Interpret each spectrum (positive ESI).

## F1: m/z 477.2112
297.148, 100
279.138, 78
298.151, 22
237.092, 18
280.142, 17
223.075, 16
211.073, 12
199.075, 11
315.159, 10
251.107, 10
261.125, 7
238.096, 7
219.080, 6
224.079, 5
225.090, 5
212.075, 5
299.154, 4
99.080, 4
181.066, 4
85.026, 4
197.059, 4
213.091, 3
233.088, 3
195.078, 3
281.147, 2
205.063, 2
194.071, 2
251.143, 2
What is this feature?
C25H33O9+; most likely C25H32O9 as [M+H]+. No structure assigned. Retention 3.2 min.
Assigned peaks: m/z 99.080 C6H11O+; m/z 199.075 C13H11O2+; m/z 219.080 C16H11O+; m/z 223.075 C15H11O2+; m/z 225.090 C15H13O2+; m/z 237.092 C16H13O2+; m/z 251.107 C17H15O2+; m/z 279.138 C19H19O2+; m/z 297.148 C19H21O3+; m/z 315.159 C19H23O4+

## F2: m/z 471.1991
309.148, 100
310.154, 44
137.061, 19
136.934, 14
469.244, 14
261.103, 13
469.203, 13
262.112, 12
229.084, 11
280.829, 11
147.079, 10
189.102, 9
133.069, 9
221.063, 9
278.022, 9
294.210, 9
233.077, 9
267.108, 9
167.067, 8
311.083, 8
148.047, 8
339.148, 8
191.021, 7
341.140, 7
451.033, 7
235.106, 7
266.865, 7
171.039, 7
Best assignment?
Ion formula C24H32NaO8+; adduct and structure open. Retention 3.8 min.
Assigned peaks: m/z 147.079 C10H11O+; m/z 221.063 C6H14NaO7+; m/z 229.084 C12H14NaO3+; m/z 233.077 C11H14NaO4+; m/z 267.108 C10H19O8+; m/z 309.148 C20H21O3+

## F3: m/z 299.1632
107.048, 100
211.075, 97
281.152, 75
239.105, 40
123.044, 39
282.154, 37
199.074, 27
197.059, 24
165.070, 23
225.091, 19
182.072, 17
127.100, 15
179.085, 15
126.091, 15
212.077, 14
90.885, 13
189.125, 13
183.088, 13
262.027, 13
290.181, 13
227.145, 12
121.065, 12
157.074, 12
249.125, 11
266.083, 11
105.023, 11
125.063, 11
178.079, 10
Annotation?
Ion formula probably C19H23O3+. Retention 3.5 min.
Assigned peaks: m/z 107.048 C7H7O+; m/z 121.065 C8H9O+; m/z 123.044 C7H7O2+; m/z 165.070 C13H9+; m/z 179.085 C14H11+; m/z 182.072 C13H10O+•; m/z 197.059 C13H9O2+; m/z 211.075 C14H11O2+ loss of C5H12O; m/z 225.091 C15H13O2+ loss of C4H10O; m/z 239.105 C16H15O2+ loss of C3H8O; m/z 281.152 C19H21O2+ loss of H2O

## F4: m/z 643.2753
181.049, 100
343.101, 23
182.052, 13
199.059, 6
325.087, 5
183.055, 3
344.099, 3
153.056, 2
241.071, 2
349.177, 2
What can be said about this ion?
Ion formula C34H43O12+; adduct and structure open. Class: Tannins. Retention 4.0 min.
Assigned peaks: m/z 181.049 C9H9O4+; m/z 199.059 C9H11O5+; m/z 325.087 C22H13O3+; m/z 343.101 C15H19O9+

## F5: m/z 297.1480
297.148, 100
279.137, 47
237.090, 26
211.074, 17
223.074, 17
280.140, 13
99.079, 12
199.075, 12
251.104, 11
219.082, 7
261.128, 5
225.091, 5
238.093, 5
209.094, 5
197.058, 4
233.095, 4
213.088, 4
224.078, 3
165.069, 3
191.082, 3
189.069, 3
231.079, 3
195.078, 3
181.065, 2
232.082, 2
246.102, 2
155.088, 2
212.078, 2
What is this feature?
C19H21O3+; most likely C19H20O3 as [M+H]+. No structure assigned. Retention 3.2 min.
Assigned peaks: m/z 165.069 C13H9+; m/z 181.065 C13H9O+; m/z 199.075 C13H11O2+ loss of C6H10O; m/z 211.074 C14H11O2+ loss of C5H10O; m/z 223.074 C15H11O2+ loss of C4H10O; m/z 225.091 C15H13O2+ loss of C4H8O; m/z 231.079 C17H11O+ loss of C2H10O2; m/z 233.095 C17H13O+ loss of C2H8O2; m/z 237.090 C16H13O2+ loss of C3H8O; m/z 261.128 C19H17O+ loss of 2 H2O; m/z 279.137 C19H19O2+ loss of H2O; m/z 297.148 precursor

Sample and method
Sample origin: Homo sapiens
MS platform: maXis
Sample: material: feces
Study: Danone fermentation study
